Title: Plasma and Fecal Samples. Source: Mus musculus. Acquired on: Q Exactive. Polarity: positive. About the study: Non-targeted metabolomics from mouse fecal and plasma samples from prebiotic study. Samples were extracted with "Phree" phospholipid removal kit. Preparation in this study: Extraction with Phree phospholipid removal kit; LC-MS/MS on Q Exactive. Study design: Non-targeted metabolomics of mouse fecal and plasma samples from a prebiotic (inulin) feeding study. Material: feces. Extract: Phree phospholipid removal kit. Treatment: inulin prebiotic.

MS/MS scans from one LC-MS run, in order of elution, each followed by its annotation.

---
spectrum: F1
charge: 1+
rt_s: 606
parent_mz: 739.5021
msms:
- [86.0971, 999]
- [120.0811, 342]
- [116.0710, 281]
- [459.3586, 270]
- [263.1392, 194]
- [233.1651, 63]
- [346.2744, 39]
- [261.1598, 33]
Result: Ion C42H67N4O7+, likely [M+H]+ of C42H66N4O7; structure open. Likely class: Carboxylic acids and derivatives. Estimated probability 0.92.
Annotated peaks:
  86.0971: C5H12N+
  116.0710: C5H10NO2+
  120.0811: C8H10N+
  233.1651: C14H21N2O+
  263.1392: C14H19N2O3+
  459.3586: C28H47N2O3+
Structure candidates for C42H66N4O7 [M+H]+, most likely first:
  CCCCCC=CCC=CCCCCCCCC(=O)NC(C(=O)NC(C(=O)NC(Cc1ccccc1)C(=O)N1CCCC1C(=O)O)C(C)CC)C(C)O (in silico) (0.18)
  something else (0.82)

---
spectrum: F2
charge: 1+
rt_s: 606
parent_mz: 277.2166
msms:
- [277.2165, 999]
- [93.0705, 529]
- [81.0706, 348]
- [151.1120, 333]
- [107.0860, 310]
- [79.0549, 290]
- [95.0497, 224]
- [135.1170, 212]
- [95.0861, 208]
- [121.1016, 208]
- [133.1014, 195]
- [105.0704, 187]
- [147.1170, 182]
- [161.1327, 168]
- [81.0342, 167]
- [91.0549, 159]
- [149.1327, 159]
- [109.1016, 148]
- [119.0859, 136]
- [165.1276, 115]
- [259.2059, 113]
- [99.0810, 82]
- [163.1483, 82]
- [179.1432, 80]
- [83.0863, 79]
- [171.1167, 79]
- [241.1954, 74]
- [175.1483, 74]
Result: The ion is C18H29O2+. May be an in-source fragment. Estimated probability 1.00.
Annotated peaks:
  79.0549: C6H7+
  81.0342: C5H5O+
  81.0706: C6H9+
  83.0863: C6H11+
  91.0549: C7H7+
  93.0705: C7H9+
  95.0497: C6H7O+
  95.0861: C7H11+
  99.0810: C6H11O+
  105.0704: C8H9+
  107.0860: C8H11+
  109.1016: C8H13+
  119.0859: C9H11+
  121.1016: C9H13+
  133.1014: C10H13+
  135.1170: C10H15+
  147.1170: C11H15+
  149.1327: C11H17+
  151.1120: C10H15O+
  161.1327: C12H17+
  163.1483: C12H19+
  165.1276: C11H17O+
  175.1483: C13H19+
  179.1432: C12H19O+ loss of C6H10O
  241.1954: C18H25+ loss of 2 H2O
  259.2059: C18H27O+ loss of H2O
  277.2165: C18H29O2+ precursor

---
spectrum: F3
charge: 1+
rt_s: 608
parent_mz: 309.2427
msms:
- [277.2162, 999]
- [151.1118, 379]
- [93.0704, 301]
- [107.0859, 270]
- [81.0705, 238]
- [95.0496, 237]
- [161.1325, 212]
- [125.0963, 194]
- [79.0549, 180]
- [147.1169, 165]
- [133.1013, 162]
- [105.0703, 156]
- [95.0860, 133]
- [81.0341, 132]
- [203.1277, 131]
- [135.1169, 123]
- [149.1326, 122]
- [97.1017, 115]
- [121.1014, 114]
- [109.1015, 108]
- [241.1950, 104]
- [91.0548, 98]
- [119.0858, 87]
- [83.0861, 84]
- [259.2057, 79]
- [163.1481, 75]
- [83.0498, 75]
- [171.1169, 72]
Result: The ion is C19H33O3+. Likely class: Fatty Acyls. Estimated probability 1.00.
Annotated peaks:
  79.0549: C6H7+
  81.0341: C5H5O+
  81.0705: C6H9+
  83.0498: C5H7O+
  83.0861: C6H11+
  91.0548: C7H7+
  93.0704: C7H9+
  95.0496: C6H7O+
  95.0860: C7H11+
  97.1017: C7H13+
  105.0703: C8H9+
  107.0859: C8H11+
  109.1015: C8H13+
  119.0858: C9H11+
  121.1014: C9H13+
  125.0963: C8H13O+
  133.1013: C10H13+
  135.1169: C10H15+
  147.1169: C11H15+
  149.1326: C11H17+
  151.1118: C10H15O+
  161.1325: C12H17+
  163.1481: C12H19+
  241.1950: C18H25+ loss of CH8O3
  259.2057: C18H27O+ loss of CH6O2
  277.2162: C18H29O2+ loss of CH4O

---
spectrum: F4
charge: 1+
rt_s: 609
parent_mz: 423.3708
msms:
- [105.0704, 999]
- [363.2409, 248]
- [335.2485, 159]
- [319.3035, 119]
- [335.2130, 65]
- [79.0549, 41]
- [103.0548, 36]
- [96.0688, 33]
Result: No annotation.

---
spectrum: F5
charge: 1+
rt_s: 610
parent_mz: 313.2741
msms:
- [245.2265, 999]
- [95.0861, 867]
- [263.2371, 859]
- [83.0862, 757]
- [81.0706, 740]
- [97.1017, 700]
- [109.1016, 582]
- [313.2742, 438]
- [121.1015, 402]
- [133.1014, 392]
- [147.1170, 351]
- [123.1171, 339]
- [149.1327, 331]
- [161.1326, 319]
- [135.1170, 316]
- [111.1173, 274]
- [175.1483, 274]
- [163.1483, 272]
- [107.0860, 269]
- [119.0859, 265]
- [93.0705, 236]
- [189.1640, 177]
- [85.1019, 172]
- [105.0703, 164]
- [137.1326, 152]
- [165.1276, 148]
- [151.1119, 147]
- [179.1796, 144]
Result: The ion is C19H37O3+. Likely class: Fatty Acyls. Estimated probability 1.00.
Annotated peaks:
  81.0706: C6H9+
  83.0862: C6H11+
  85.1019: C6H13+
  93.0705: C7H9+
  95.0861: C7H11+
  97.1017: C7H13+
  105.0703: C8H9+
  107.0860: C8H11+
  109.1016: C8H13+
  111.1173: C8H15+
  119.0859: C9H11+
  121.1015: C9H13+
  123.1171: C9H15+
  133.1014: C10H13+
  135.1170: C10H15+
  137.1326: C10H17+
  147.1170: C11H15+
  149.1327: C11H17+
  151.1119: C10H15O+
  161.1326: C12H17+
  163.1483: C12H19+
  165.1276: C11H17O+
  179.1796: C13H23+
  245.2265: C18H29+ loss of CH8O3
  263.2371: C18H31O+ loss of CH6O2
  313.2742: C19H37O3+ precursor

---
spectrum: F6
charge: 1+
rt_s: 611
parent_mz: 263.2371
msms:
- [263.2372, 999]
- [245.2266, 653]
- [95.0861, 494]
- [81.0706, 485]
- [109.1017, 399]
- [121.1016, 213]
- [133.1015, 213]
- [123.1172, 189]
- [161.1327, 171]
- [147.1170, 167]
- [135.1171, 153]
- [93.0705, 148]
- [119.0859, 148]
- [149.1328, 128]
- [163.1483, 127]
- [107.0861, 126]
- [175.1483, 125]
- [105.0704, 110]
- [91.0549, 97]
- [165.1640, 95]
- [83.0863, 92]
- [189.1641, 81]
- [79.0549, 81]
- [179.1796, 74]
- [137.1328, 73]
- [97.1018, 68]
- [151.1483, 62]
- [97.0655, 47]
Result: The ion is C18H31O+. Likely class: Fatty Acyls. Estimated probability 1.00.
Annotated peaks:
  79.0549: C6H7+
  81.0706: C6H9+
  83.0863: C6H11+
  91.0549: C7H7+
  93.0705: C7H9+
  95.0861: C7H11+
  97.0655: C6H9O+
  97.1018: C7H13+
  105.0704: C8H9+
  107.0861: C8H11+
  109.1017: C8H13+
  119.0859: C9H11+
  121.1016: C9H13+
  123.1172: C9H15+
  133.1015: C10H13+
  135.1171: C10H15+
  137.1328: C10H17+
  147.1170: C11H15+
  149.1328: C11H17+
  151.1483: C11H19+
  161.1327: C12H17+
  163.1483: C12H19+
  165.1640: C12H21+ loss of C6H10O
  175.1483: C13H19+ loss of C5H12O
  179.1796: C13H23+ loss of C5H8O
  189.1641: C14H21+ loss of C4H10O
  245.2266: C18H29+ loss of H2O
  263.2372: C18H31O+ precursor

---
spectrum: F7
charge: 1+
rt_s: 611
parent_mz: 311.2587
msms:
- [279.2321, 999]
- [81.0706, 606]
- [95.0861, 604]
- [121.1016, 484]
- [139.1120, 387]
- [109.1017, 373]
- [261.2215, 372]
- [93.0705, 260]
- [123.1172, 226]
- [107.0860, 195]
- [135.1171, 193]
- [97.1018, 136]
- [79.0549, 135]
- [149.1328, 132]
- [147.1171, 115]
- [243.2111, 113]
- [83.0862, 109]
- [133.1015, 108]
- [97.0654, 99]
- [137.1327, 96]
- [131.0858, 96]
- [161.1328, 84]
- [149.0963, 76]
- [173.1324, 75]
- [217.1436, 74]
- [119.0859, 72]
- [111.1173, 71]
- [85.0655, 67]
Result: Level 3: related to FA 18:2;O, with +CH2 (+14.0157 Da). Likely C19H34O3, observed as [M+H]+. Most simply one more CH2 (methylated form or homolog), position undetermined. The scaffold is a hypothesis.
Annotated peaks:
  79.0549: C6H7+
  81.0706: C6H9+
  83.0862: C6H11+
  93.0705: C7H9+
  95.0861: C7H11+
  97.1018: C7H13+
  107.0860: C8H11+
  109.1017: C8H13+
  111.1173: C8H15+
  119.0859: C9H11+
  121.1016: C9H13+
  123.1172: C9H15+
  131.0858: C10H11+
  133.1015: C10H13+
  135.1171: C10H15+
  137.1327: C10H17+
  139.1120: C9H15O+
  147.1171: C11H15+
  149.1328: C11H17+
  161.1328: C12H17+
  243.2111: C18H27+ loss of CH8O3
  261.2215: C18H29O+ loss of CH6O2
  279.2321: C18H31O2+ loss of CH4O

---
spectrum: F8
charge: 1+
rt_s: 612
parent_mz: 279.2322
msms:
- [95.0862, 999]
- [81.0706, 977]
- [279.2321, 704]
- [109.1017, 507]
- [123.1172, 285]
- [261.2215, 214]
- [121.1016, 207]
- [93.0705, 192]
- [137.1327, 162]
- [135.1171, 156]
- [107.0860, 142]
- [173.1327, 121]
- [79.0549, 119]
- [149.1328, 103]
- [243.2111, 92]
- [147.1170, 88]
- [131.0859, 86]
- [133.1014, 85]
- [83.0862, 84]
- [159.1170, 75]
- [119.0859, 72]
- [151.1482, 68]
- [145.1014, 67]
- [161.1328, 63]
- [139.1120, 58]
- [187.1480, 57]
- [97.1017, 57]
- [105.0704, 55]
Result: FA 18:3, C18H30O2, [M+H]+ (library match). (fatty acid) Possibly an in-source product of F7.
Annotated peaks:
  79.0549: C6H7+
  81.0706: C6H9+
  83.0862: C6H11+
  93.0705: C7H9+
  95.0862: C7H11+
  97.1017: C7H13+
  105.0704: C8H9+
  107.0860: C8H11+
  109.1017: C8H13+
  119.0859: C9H11+
  121.1016: C9H13+
  123.1172: C9H15+
  131.0859: C10H11+
  133.1014: C10H13+
  135.1171: C10H15+
  137.1327: C10H17+
  145.1014: C11H13+
  147.1170: C11H15+
  149.1328: C11H17+
  151.1482: C11H19+
  161.1328: C12H17+
  243.2111: C18H27+ loss of 2 H2O
  261.2215: C18H29O+ loss of H2O
  279.2321: C18H31O2+ precursor
